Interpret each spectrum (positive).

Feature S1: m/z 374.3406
(41.0384 12) C3H5+;(43.0533 99) C3H7+;(55.0536 5) C4H7+;(57.0694 100) C4H9+;(69.0666 5);(71.0858 29) C5H11+
(74.0596 5) C3H8NO+;(77.0394 10) C6H5+;(91.0541 5) C7H7+;(105.0699 14) C8H9+;(106.0720 7);(107.0853 22) C8H11+
(116.0476 10);(119.0846 8) C9H11+;(123.0806 4) C8H11O+;(130.0643 4);(132.0803 34) C9H10N+;(133.0888 27)
(149.8666 3);(150.0905 82) C9H12NO+;(150.9602 1);(151.0963 6)
Assignment: Ion C25H44NO+, likely [M+H]+ of C25H43NO; structure open. Estimated probability 0.74. It comes off at 6.9 min.

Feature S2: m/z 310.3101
(41.0376 4);(43.0411 6);(43.0530 3);(45.0321 2);(46.0279 6) CH4NO+;(55.0534 4)
(56.0479 7);(57.0693 10) C4H9+;(67.0535 7) C5H7+;(68.0481 3);(69.0693 20) C5H9+;(70.0638 6)
(71.0830 2);(72.0441 100) C3H6NO+;(81.0693 5) C6H9+;(82.0643 10) C5H8N+;(83.0717 2);(83.0845 5) C6H11+
(94.0765 3);(95.0848 11) C7H11+;(96.0796 5) C6H10N+;(97.0632 1);(97.1007 11) C7H13+;(109.1008 3)
(110.0959 2);(123.1159 1);(124.1147 1);(138.1275 4) C9H16N+;(154.1610 1);(196.2037 2)
(208.2076 2);(250.2494 2);(252.2660 1);(282.3197 2);(292.2992 3);(310.3099 39) C20H40NO+ precursor
Assignment: Ion C20H40NO+, likely [M+H]+ of C20H39NO; structure open. Estimated probability 0.93. It comes off at 6.9 min.
Chance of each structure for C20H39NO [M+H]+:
CCCCCCCCCCCCCCCCCC=CC=NO (in silico): 0.09
CC(=CC=NO)CCCC(C)CCCC(C)CCCC(C)C: 0.09
something else: 0.82

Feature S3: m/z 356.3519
(41.0379 15) C3H5+;(43.0168 8) C2H3O+;(43.0534 34) C3H7+;(44.0489 35) C2H6N+;(55.0537 100) C4H7+;(56.0485 38) C3H6N+
(57.0694 57) C4H9+;(58.0647 3);(67.0537 40) C5H7+;(69.0695 56) C5H9+;(70.0642 24) C4H8N+;(71.0851 11) C5H11+
(79.0543 5) C6H7+;(81.0692 22) C6H9+;(83.0849 27) C6H11+;(84.0817 5) C5H10N+;(85.1003 3) C6H13+;(86.0589 1) C4H8NO+
(93.0697 2) C7H9+;(95.0851 29) C7H11+;(97.1008 10) C7H13+;(98.0950 4);(109.1010 5) C8H13+;(264.2678 2)
(266.2836 9);(282.3150 2)
Assignment: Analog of SPB 18:1;O2; mass difference +56.0626, +C4H8. So [M+H]+ of C22H45NO2. Likely change: C4H8 more (longer chain). The formula is firmer than the structure. It comes off at 7.1 min.

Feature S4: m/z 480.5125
(41.0362 2);(43.0533 27) C3H7+;(55.0536 3) C4H7+;(56.0500 2);(57.0692 50) C4H9+;(69.0690 1)
(71.0857 12) C5H11+;(74.0596 4) C3H8NO+;(79.0543 2);(83.0856 2) C6H11+;(84.0792 1);(85.1007 4) C6H13+
(86.1036 1);(88.0746 23) C4H10NO+;(95.0863 2) C7H11+;(97.1007 4) C7H13+;(100.0722 1);(102.0911 12) C5H12NO+
(116.1049 1);(144.1385 1);(149.1310 2);(200.1969 1);(228.2312 20) C14H30NO+;(238.2503 3)
(239.2365 1);(242.2844 4) C16H36N+;(256.2627 39) C16H34NO+;(256.2940 1);(257.2608 1);(270.3142 1)
(284.2922 9);(298.3086 4) C19H40NO+;(312.3254 3) C20H42NO+;(326.3412 3) C21H44NO+;(340.3553 2);(480.5133 100) C32H66NO+ precursor
Assignment: Ion C32H66NO+, likely [M+H]+ of C32H65NO; structure open. Likely class: Fatty Acyls. Estimated probability 0.97. It comes off at 7.6 min.
Chance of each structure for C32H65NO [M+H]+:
N-hexadecylhexadecanamide, CCCCCCCCCCCCCCCCNC(=O)CCCCCCCCCCCCCCC: 0.30
N-octadecyltetradecanamide, CCCCCCCCCCCCCCCCCCNC(=O)CCCCCCCCCCCCC: 0.18
something else: 0.52

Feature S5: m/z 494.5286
(41.0386 3);(43.0534 48) C3H7+;(57.0335 2);(57.0696 100) C4H9+;(71.0848 26) C5H11+;(72.0891 4)
(74.0597 3);(85.1001 15) C6H13+;(97.0974 2);(109.1011 2);(130.1229 1);(242.2455 5)
(242.2833 8) C16H36N+;(256.2668 1);(270.2799 7) C17H36NO+;(270.3137 5) C18H40N+;(312.3344 1);(494.5303 41) C33H68NO+ precursor
Assignment: The ion is C33H68NO+. Estimated probability 0.98. It comes off at 7.7 min.

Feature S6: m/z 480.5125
(41.0370 4);(43.0532 52) C3H7+;(44.0335 6);(46.0281 37) CH4NO+;(56.0480 10);(57.0693 100) C4H9+
(57.9814 4);(70.0639 22);(71.0847 22) C5H11+;(83.0871 7);(85.1002 19) C6H13+;(97.0973 8)
(109.1009 4) C8H13+;(123.1159 6) C9H15+;(169.9340 2);(228.2265 6);(256.2632 15) C16H34NO+;(408.3523 7)
(408.3872 1);(409.3603 7);(480.5107 12) C32H66NO+ precursor
Assignment: Ion C32H66NO+, likely [M+H]+ of C32H65NO; structure open. Estimated probability 0.96. It comes off at 8.2 min.
Chance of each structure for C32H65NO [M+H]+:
CCCCCCCCCCCCCCCCN(C=O)CCCCCCCCCCCCCCC (in silico): 0.16
N-hexadecylhexadecanamide, CCCCCCCCCCCCCCCCNC(=O)CCCCCCCCCCCCCCC: 0.03
something else: 0.81

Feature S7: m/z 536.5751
(41.0384 6) C3H5+;(43.0533 91) C3H7+;(44.0493 10) C2H6N+;(46.0282 34) CH4NO+;(55.0538 8) C4H7+;(57.0694 95) C4H9+
(57.9302 2);(59.0490 2);(60.0445 3);(62.9827 4);(67.0537 3);(69.0695 4) C5H9+
(70.0643 10) C4H8N+;(71.0854 74) C5H11+;(81.0704 6) C6H9+;(83.0843 8) C6H11+;(84.0795 22) C5H10N+;(85.0648 2)
(85.1002 43) C6H13+;(95.0859 10) C7H11+;(97.1009 15) C7H13+;(98.0953 5) C6H12N+;(100.1106 2);(111.1173 3)
(123.1184 3);(130.1236 3);(180.1716 2);(266.2845 4) C18H36N+;(267.2882 4);(268.3006 4) C18H38N+
(284.2937 79) C18H38NO+;(284.3318 5) C19H42N+;(298.3130 6);(323.3516 2);(518.5644 2);(536.5760 100) C36H74NO+ precursor
Assignment: Ion C36H74NO+, likely [M+H]+ of C36H73NO; structure open. Estimated probability 0.97. It comes off at 9.4 min.
Chance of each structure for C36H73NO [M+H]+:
N-octadecyloctadecanamide, CCCCCCCCCCCCCCCCCCNC(=O)CCCCCCCCCCCCCCCCC: 0.34
N-octadecyloctadecan-1-imine oxide, CCCCCCCCCCCCCCCCCC=[N+]([O-])CCCCCCCCCCCCCCCCCC: 0.07
16-methyl-N-(16-methylheptadecyl)heptadecanamide, CC(C)CCCCCCCCCCCCCCCNC(=O)CCCCCCCCCCCCCCC(C)C: 0.05
CCCCCCCCCCCCCCCCCCN(C=O)CCCCCCCCCCCCCCCCC (in silico): 0.04
something else: 0.50

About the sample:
Source: Phaeobacter piscinae
Instrument: 6540 Q-TOF LC/MS
Strain: S26
Genotype: tdaB deletion mutant
Time: 72 h
Genome: PRJNA266107
Data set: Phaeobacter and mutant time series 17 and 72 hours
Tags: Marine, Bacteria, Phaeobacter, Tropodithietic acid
